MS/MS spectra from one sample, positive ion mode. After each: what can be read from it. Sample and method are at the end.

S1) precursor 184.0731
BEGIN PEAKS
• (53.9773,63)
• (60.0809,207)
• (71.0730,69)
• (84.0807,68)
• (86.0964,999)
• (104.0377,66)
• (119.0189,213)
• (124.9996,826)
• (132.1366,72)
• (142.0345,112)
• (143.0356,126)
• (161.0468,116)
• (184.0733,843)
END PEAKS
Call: The ion is C5H15NO4P+. RT = 1092 s Energy setting: 40.
Fragment ions: 60.0809 = C3H10N+; 84.0807 = C5H10N+ loss of H5O4P; 86.0964 = C5H12N+ loss of H3PO4; 124.9996 = C2H6O4P+ loss of C3H9N; 184.0733 = C5H15NO4P+ (precursor)

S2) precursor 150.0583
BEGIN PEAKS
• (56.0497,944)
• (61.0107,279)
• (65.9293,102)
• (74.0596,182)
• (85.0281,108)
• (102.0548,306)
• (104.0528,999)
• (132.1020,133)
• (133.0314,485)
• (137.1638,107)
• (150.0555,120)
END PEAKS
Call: [M+H]+, C5H11NO2S, CSCCC(N)C(=O)O, Methionine [level 2]. Compound class: Organic acids and derivatives > Carboxylic acids and derivatives. RT = 1094 s Energy setting: 40.
Fragment ions: 56.0497 = C3H6N+ loss of C2H6O2S; 61.0107 = C2H5S+ loss of C3H7NO2; 74.0596 = C3H8NO+ loss of C2H4OS; 85.0281 = C4H5O2+ loss of CH7NS; 102.0548 = C4H8NO2+ loss of CH4S; 104.0528 = C4H10NS+ loss of CH2O2; 133.0314 = C5H9O2S+ loss of NH3

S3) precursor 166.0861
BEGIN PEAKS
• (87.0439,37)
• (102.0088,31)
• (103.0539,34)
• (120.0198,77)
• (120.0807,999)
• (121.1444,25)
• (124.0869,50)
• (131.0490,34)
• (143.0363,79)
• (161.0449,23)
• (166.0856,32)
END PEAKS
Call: Best structure, with high confidence: Phenylalanine, NC(Cc1ccccc1)C(=O)O (C9H11NO2, [M+H]+). Likely class: Carboxylic acids and derivatives. RT = 1096 s Energy setting: 40.
Chance of each structure for C9H11NO2 [M+H]+: 91% Phenylalanine, NC(Cc1ccccc1)C(=O)O; 9% none of these
Fragment ions: 120.0807 = C8H10N+ phenylalanine immonium; 166.0856 = C9H12NO2+ (precursor)

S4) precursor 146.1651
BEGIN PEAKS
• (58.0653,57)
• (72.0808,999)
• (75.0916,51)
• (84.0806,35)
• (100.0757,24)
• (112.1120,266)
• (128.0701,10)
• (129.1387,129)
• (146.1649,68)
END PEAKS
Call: C7H19N3, seen as [M+H]+. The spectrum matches spermidine, NCCCCNCCCN (MSI level 2). (Organonitrogen compounds). RT = 1098 s Energy setting: 40.
Fragment ions: 58.0653 = C3H8N+ loss of C4H12N2; 72.0808 = C4H10N+ from *CCCCN; 75.0916 = C3H11N2+ loss of C4H9N; 129.1387 = C7H17N2+ loss of NH3; 146.1649 = C7H20N3+ (precursor)

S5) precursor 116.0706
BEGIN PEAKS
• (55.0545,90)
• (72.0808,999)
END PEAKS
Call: The ion is C5H10NO2+. RT = 1098 s Energy setting: 40.
Fragment ions: 55.0545 = C4H7+ loss of CH3NO2; 72.0808 = C4H10N+ loss of CO2

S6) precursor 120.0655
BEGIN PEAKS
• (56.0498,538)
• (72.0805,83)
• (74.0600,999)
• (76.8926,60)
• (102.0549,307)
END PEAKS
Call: Ion C4H10NO3+, likely [M+H]+ of C4H9NO3; structure open. Likely class: Carboxylic acids and derivatives. RT = 1100 s Energy setting: 40.
Chance of each structure for C4H9NO3 [M+H]+: 16% threonine, CC(O)C(N)C(=O)O; 84% none of these
Fragment ions: 56.0498 = C3H6N+ loss of CH2O2 + H2O; 74.0600 = C3H8NO+ loss of CH2O2; 102.0549 = C4H8NO2+ loss of H2O

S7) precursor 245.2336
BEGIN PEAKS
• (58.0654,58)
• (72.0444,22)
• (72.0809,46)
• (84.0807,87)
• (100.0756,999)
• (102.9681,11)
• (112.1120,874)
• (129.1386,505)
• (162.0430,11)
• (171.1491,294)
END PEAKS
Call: C12H28N4O, seen as [M+H]+. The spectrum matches N1-acetylspermine, CC(=O)NCCCNCCCCNCCCN (MSI level 2). (Carboxylic acids and derivatives). RT = 1102 s Energy setting: 40.
Fragment ions: 58.0654 = C3H8N+; 72.0444 = C3H6NO+; 84.0807 = C5H10N+; 100.0756 = C5H10NO+ from *CCCNC(C)=O; 112.1120 = C7H14N+; 129.1386 = C7H17N2+ from *CCCCNCCCN; 171.1491 = C9H19N2O+ from *CCCCNCCCNC(C)=O

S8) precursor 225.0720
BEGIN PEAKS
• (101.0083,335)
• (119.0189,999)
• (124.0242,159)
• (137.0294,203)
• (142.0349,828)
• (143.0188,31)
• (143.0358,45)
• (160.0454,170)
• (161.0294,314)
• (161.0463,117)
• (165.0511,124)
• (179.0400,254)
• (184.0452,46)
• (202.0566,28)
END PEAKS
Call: No confident match or formula. RT = 1102 s Energy setting: 40.

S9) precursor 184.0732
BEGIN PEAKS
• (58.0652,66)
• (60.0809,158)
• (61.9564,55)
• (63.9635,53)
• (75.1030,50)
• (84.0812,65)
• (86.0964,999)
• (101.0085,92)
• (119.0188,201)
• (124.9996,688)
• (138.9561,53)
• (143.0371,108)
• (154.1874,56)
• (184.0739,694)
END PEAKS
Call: The ion is C5H15NO4P+. RT = 1104 s Energy setting: 40.
Fragment ions: 58.0652 = C3H8N+; 60.0809 = C3H10N+; 84.0812 = C5H10N+ loss of H5O4P; 86.0964 = C5H12N+ loss of H3PO4; 124.9996 = C2H6O4P+ loss of C3H9N; 184.0739 = C5H15NO4P+ (precursor)

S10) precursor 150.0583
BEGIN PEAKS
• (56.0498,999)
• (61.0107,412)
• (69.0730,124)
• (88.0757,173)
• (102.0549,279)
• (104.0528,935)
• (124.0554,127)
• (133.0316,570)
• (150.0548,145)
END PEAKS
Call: Putatively Methionine (C5H11NO2S, [M+H]+): CSCCC(N)C(=O)O. Compound class: Organic acids and derivatives / Carboxylic acids and derivatives. RT = 1106 s Energy setting: 40.
Fragment ions: 56.0498 = C3H6N+ loss of C2H6O2S; 61.0107 = C2H5S+ loss of C3H7NO2; 102.0549 = C4H8NO2+ loss of CH4S; 104.0528 = C4H10NS+ loss of CH2O2; 133.0316 = C5H9O2S+ loss of NH3

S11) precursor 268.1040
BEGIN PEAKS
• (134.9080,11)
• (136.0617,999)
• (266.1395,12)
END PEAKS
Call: The ion is C10H14N5O4+. RT = 1108 s Energy setting: 40.
Chance of each structure for C10H13N5O4 [M+H]+: 13% 2-(hydroxymethyl)-5-(2-imino-1H-purin-9-yl)oxolane-3,4-diol, N=c1nc2c(c[nH]1)ncn2C1OC(CO)C(O)C1O; 8% Adenosine, Nc1ncnc2c1ncn2C1OC(CO)C(O)C1O; 5% Nc1nncc2c1ncn2C1OC(CO)C(O)C1O; 74% none of these
Fragment ions: 136.0617 = C5H6N5+

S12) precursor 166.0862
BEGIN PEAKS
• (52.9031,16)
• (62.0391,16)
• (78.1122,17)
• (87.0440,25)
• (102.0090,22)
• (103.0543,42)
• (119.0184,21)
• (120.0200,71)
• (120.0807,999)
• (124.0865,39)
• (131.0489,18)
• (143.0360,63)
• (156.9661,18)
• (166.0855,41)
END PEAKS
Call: Best structure, with high confidence: Phenylalanine, NC(Cc1ccccc1)C(=O)O (C9H11NO2, [M+H]+). Likely class: Carboxylic acids and derivatives. RT = 1108 s Energy setting: 40.
Chance of each structure for C9H11NO2 [M+H]+: 92% Phenylalanine, NC(Cc1ccccc1)C(=O)O; 8% none of these
Fragment ions: 103.0543 = C8H7+ loss of CH5NO2; 120.0807 = C8H10N+ phenylalanine immonium; 166.0855 = C9H12NO2+ (precursor)

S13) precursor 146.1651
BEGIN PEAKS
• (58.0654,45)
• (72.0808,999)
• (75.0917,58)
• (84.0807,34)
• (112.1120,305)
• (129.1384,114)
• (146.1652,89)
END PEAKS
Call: Putatively spermidine (C7H19N3, [M+H]+): NCCCCNCCCN. (Organic nitrogen compounds / Organonitrogen compounds). RT = 1110 s Energy setting: 40.
Fragment ions: 58.0654 = C3H8N+ loss of C4H12N2; 72.0808 = C4H10N+ from *CCCCN; 75.0917 = C3H11N2+ loss of C4H9N; 129.1384 = C7H17N2+ loss of NH3; 146.1652 = C7H20N3+ (precursor)

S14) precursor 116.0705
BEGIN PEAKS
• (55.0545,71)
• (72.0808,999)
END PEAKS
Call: The ion is C5H10NO2+. RT = 1110 s Energy setting: 40.
Fragment ions: 55.0545 = C4H7+ loss of CH3NO2; 72.0808 = C4H10N+ loss of CO2

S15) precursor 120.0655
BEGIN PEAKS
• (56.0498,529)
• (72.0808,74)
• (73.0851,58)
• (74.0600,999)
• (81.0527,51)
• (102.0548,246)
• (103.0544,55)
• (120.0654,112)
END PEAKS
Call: Ion C4H10NO3+, likely [M+H]+ of C4H9NO3; structure open. Likely class: Carboxylic acids and derivatives. RT = 1112 s Energy setting: 40.
Chance of each structure for C4H9NO3 [M+H]+: 16% threonine, CC(O)C(N)C(=O)O; 84% none of these
Fragment ions: 56.0498 = C3H6N+ loss of CH2O2 + H2O; 74.0600 = C3H8NO+ loss of CH2O2; 102.0548 = C4H8NO2+ loss of H2O; 120.0654 = C4H10NO3+ (precursor)

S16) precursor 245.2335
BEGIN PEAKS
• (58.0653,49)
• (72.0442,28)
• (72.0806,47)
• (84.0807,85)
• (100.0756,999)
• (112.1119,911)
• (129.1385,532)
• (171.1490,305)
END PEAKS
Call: [M+H]+, C12H28N4O, C(N)CCNCCCCNCCCNC(C)=O, N1-acetylspermine [level 2]. Class: Carboxylic acids and derivatives. RT = 1114 s Energy setting: 40.
Fragment ions: 58.0653 = C3H8N+; 72.0442 = C3H6NO+; 84.0807 = C5H10N+; 100.0756 = C5H10NO+ from *CCCNC(C)=O; 112.1119 = C7H14N+; 129.1385 = C7H17N2+ from *CCCCNCCCN; 171.1490 = C9H19N2O+ from *CCCCNCCCNC(C)=O

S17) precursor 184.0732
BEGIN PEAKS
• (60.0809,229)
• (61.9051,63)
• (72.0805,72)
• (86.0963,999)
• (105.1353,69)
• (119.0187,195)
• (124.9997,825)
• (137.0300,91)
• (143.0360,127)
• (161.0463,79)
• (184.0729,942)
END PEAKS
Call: The ion is C5H15NO4P+. RT = 1116 s Energy setting: 40.
Fragment ions: 60.0809 = C3H10N+; 72.0805 = C4H10N+; 86.0963 = C5H12N+ loss of H3PO4; 124.9997 = C2H6O4P+ loss of C3H9N; 184.0729 = C5H15NO4P+ (precursor)

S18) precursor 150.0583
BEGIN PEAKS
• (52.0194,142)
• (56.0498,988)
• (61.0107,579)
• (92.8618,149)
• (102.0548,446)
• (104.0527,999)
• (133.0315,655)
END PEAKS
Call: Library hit: Methionine; C5H11NO2S; [M+H]+; NC(CCSC)C(=O)O. Compound class: Carboxylic acids and derivatives. RT = 1118 s Energy setting: 40.
Fragment ions: 56.0498 = C3H6N+ loss of C2H6O2S; 61.0107 = C2H5S+ loss of C3H7NO2; 102.0548 = C4H8NO2+ loss of CH4S; 104.0527 = C4H10NS+ loss of CH2O2; 133.0315 = C5H9O2S+ loss of NH3

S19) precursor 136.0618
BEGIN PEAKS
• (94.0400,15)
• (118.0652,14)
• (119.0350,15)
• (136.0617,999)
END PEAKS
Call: The ion is C5H6N5+. RT = 1120 s Energy setting: 40.
Fragment ions: 94.0400 = C4H4N3+ loss of CH2N2; 119.0350 = C5H3N4+ loss of NH3; 136.0617 = C5H6N5+ (precursor)

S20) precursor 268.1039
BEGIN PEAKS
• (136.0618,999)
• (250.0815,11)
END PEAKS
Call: The ion is C10H14N5O4+. RT = 1120 s Energy setting: 40.
Chance of each structure for C10H13N5O4 [M+H]+: 20% 2-(hydroxymethyl)-5-(2-imino-1H-purin-9-yl)oxolane-3,4-diol, N=c1nc2c(c[nH]1)ncn2C1OC(CO)C(O)C1O; 9% Adenosine, Nc1ncnc2c1ncn2C1OC(CO)C(O)C1O; 5% 2-(6-aminopurin-9-yl)oxane-3,4,5-triol, Nc1ncnc2c1ncn2C1OCC(O)C(O)C1O; 5% Nc1nncc2c1ncn2C1OC(CO)C(O)C1O; 61% none of these
Fragment ions: 136.0618 = C5H6N5+

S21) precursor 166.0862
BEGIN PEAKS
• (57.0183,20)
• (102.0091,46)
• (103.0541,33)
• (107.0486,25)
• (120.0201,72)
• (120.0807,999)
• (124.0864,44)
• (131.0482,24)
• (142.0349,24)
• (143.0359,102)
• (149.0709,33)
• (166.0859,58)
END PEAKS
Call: Best structure, with high confidence: Phenylalanine, NC(Cc1ccccc1)C(=O)O (C9H11NO2, [M+H]+). Likely class: Carboxylic acids and derivatives. RT = 1120 s Energy setting: 40.
Chance of each structure for C9H11NO2 [M+H]+: 91% Phenylalanine, NC(Cc1ccccc1)C(=O)O; 9% none of these
Fragment ions: 120.0807 = C8H10N+ phenylalanine immonium; 166.0859 = C9H12NO2+ (precursor)

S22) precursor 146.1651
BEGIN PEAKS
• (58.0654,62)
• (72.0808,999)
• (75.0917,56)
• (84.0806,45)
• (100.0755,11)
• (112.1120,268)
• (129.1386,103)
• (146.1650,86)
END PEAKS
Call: spermidine, C7H19N3, [M+H]+, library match (level 2). SMILES NCCCCNCCCN. (Organonitrogen compounds). RT = 1122 s Energy setting: 40.
Fragment ions: 58.0654 = C3H8N+ loss of C4H12N2; 72.0808 = C4H10N+ from *CCCCN; 75.0917 = C3H11N2+ loss of C4H9N; 129.1386 = C7H17N2+ loss of NH3; 146.1650 = C7H20N3+ (precursor)

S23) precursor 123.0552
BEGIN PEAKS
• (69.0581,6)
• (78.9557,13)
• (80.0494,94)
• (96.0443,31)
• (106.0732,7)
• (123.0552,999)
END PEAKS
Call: Ion C6H7N2O+, likely [M+H]+ of C6H6N2O; structure open. RT = 1122 s Energy setting: 40.
Chance of each structure for C6H6N2O [M+H]+: 30% Nicotinamide, NC(=O)c1cccnc1; 30% Isonicotinamide, NC(=O)c1ccncc1; 40% none of these
Fragment ions: 80.0494 = C5H6N+ loss of HNCO; 96.0443 = C5H6NO+ loss of HCN; 123.0552 = C6H7N2O+ (precursor)

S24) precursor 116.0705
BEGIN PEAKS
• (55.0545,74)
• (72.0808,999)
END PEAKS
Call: The ion is C5H10NO2+. RT = 1122 s Energy setting: 40.
Fragment ions: 55.0545 = C4H7+ loss of CH3NO2; 72.0808 = C4H10N+ loss of CO2

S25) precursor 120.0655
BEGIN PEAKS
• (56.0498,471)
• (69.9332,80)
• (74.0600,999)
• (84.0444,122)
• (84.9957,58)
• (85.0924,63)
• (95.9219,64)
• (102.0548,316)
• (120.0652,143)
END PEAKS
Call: Ion C4H10NO3+, likely [M+H]+ of C4H9NO3; structure open. Likely class: Carboxylic acids and derivatives. RT = 1124 s Energy setting: 40.
Chance of each structure for C4H9NO3 [M+H]+: 16% threonine, CC(O)C(N)C(=O)O; 84% none of these
Fragment ions: 56.0498 = C3H6N+ loss of CH2O2 + H2O; 74.0600 = C3H8NO+ loss of CH2O2; 84.0444 = C4H6NO+ loss of 2 H2O; 102.0548 = C4H8NO2+ loss of H2O; 120.0652 = C4H10NO3+ (precursor)

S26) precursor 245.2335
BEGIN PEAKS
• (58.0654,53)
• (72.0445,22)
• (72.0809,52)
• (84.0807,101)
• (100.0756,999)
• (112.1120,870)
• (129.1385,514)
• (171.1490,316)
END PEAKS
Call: Level 2: N1-acetylspermine | C12H28N4O | [M+H]+ | CC(=O)NCCCNCCCCNCCCN. Belongs to Organic acids and derivatives / Carboxylic acids and derivatives. RT = 1126 s Energy setting: 40.
Fragment ions: 58.0654 = C3H8N+; 72.0445 = C3H6NO+; 84.0807 = C5H10N+; 100.0756 = C5H10NO+ from *CCCNC(C)=O; 112.1120 = C7H14N+; 129.1385 = C7H17N2+ from *CCCCNCCCN; 171.1490 = C9H19N2O+ from *CCCCNCCCNC(C)=O

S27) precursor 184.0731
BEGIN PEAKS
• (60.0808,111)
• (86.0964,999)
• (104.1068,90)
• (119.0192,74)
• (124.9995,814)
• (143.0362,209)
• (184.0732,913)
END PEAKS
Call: Best structure, with high confidence: Phosphocholine, C[N+](C)(C)CCOP(=O)([O-])O (C5H15NO4P, [M]+). RT = 1128 s Energy setting: 40.
Chance of each structure for C5H14NO4P [M]+: 95% Phosphocholine, C[N+](C)(C)CCOP(=O)([O-])O; 5% none of these
Fragment ions: 60.0808 = C3H10N+ protonated trimethylamine; 86.0964 = C5H12N+ loss of H3PO4; 104.1068 = C5H14NO+ choline; 124.9995 = C2H6O4P+ loss of C3H9N; 184.0732 = C5H15NO4P+ (precursor)

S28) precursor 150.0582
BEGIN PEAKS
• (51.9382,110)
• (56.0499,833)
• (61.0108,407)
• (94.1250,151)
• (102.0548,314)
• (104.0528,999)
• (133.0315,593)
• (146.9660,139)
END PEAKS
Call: Neutral formula C5H11NO2S ([M+H]+); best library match Methionine, SMILES CSCCC(N)C(=O)O. Class: Organic acids and derivatives / Carboxylic acids and derivatives. RT = 1130 s Energy setting: 40.
Fragment ions: 56.0499 = C3H6N+ loss of C2H6O2S; 61.0108 = C2H5S+ loss of C3H7NO2; 102.0548 = C4H8NO2+ loss of CH4S; 104.0528 = C4H10NS+ loss of CH2O2; 133.0315 = C5H9O2S+ loss of NH3

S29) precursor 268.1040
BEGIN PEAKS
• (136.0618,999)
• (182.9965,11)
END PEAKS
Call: The ion is C10H14N5O4+. RT = 1132 s Energy setting: 40.
Chance of each structure for C10H13N5O4 [M+H]+: 13% 2-(hydroxymethyl)-5-(2-imino-1H-purin-9-yl)oxolane-3,4-diol, N=c1nc2c(c[nH]1)ncn2C1OC(CO)C(O)C1O; 8% Adenosine, Nc1ncnc2c1ncn2C1OC(CO)C(O)C1O; 4% 2-(6-aminopurin-9-yl)oxane-3,4,5-triol, Nc1ncnc2c1ncn2C1OCC(O)C(O)C1O; 75% none of these
Fragment ions: 136.0618 = C5H6N5+

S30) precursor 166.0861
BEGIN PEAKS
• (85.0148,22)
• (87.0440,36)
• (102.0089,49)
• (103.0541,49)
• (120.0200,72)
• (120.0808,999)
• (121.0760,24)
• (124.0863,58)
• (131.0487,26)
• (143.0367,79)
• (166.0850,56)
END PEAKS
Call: Best structure, with high confidence: Phenylalanine, NC(Cc1ccccc1)C(=O)O (C9H11NO2, [M+H]+). Likely class: Carboxylic acids and derivatives. RT = 1132 s Energy setting: 40.
Chance of each structure for C9H11NO2 [M+H]+: 92% Phenylalanine, NC(Cc1ccccc1)C(=O)O; 8% none of these
Fragment ions: 103.0541 = C8H7+ loss of CH5NO2; 120.0808 = C8H10N+ phenylalanine immonium; 166.0850 = C9H12NO2+ (precursor)

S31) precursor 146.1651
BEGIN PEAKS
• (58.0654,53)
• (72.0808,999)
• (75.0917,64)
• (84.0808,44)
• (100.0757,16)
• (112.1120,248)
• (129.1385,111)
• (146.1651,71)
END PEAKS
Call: Putatively spermidine (C7H19N3, [M+H]+): NCCCCNCCCN. Belongs to Organic nitrogen compounds > Organonitrogen compounds. RT = 1134 s Energy setting: 40.
Fragment ions: 58.0654 = C3H8N+ loss of C4H12N2; 72.0808 = C4H10N+ from *CCCCN; 75.0917 = C3H11N2+ loss of C4H9N; 129.1385 = C7H17N2+ loss of NH3; 146.1651 = C7H20N3+ (precursor)

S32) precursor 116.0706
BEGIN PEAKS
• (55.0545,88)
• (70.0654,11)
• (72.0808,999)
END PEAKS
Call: The ion is C5H10NO2+. RT = 1134 s Energy setting: 40.
Fragment ions: 55.0545 = C4H7+ loss of CH3NO2; 72.0808 = C4H10N+ loss of CO2

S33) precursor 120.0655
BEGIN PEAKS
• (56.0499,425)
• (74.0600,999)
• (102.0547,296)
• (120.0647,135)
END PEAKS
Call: Ion C4H10NO3+, likely [M+H]+ of C4H9NO3; structure open. Likely class: Carboxylic acids and derivatives. RT = 1136 s Energy setting: 40.
Chance of each structure for C4H9NO3 [M+H]+: 16% threonine, CC(O)C(N)C(=O)O; 84% none of these
Fragment ions: 56.0499 = C3H6N+ loss of CH2O2 + H2O; 74.0600 = C3H8NO+ loss of CH2O2; 102.0547 = C4H8NO2+ loss of H2O; 120.0647 = C4H10NO3+ (precursor)

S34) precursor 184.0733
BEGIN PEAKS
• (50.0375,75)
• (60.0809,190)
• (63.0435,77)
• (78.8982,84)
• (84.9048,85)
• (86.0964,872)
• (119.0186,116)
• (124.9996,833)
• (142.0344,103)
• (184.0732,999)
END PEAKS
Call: The ion is C5H15NO4P+. RT = 1140 s Energy setting: 40.
Fragment ions: 60.0809 = C3H10N+; 86.0964 = C5H12N+ loss of H3PO4; 124.9996 = C2H6O4P+ loss of C3H9N; 184.0732 = C5H15NO4P+ (precursor)

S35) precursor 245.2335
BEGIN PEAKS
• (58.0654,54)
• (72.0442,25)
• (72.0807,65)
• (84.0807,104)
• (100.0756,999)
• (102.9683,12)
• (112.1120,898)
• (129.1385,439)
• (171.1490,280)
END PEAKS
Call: [M+H]+, C12H28N4O, CC(=O)NCCCNCCCCNCCCN, N1-acetylspermine [level 2]. Compound class: Organic acids and derivatives > Carboxylic acids and derivatives. RT = 1140 s Energy setting: 40.
Fragment ions: 58.0654 = C3H8N+; 72.0442 = C3H6NO+; 72.0807 = C4H10N+; 84.0807 = C5H10N+; 100.0756 = C5H10NO+ from *CCCNC(C)=O; 112.1120 = C7H14N+; 129.1385 = C7H17N2+ from *CCCCNCCCN; 171.1490 = C9H19N2O+ from *CCCCNCCCNC(C)=O

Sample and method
Species: Homo sapiens
Instrument: Thermo Q Exactive Plus Orbitrap
Sample: material: tumor-infiltrating myeloid cells; clinical group: glioblastoma; chromatography: HILIC; Water''s Xbridge amide (100 x 3mm, 3.5 um); treatment: Tumor
Dataset: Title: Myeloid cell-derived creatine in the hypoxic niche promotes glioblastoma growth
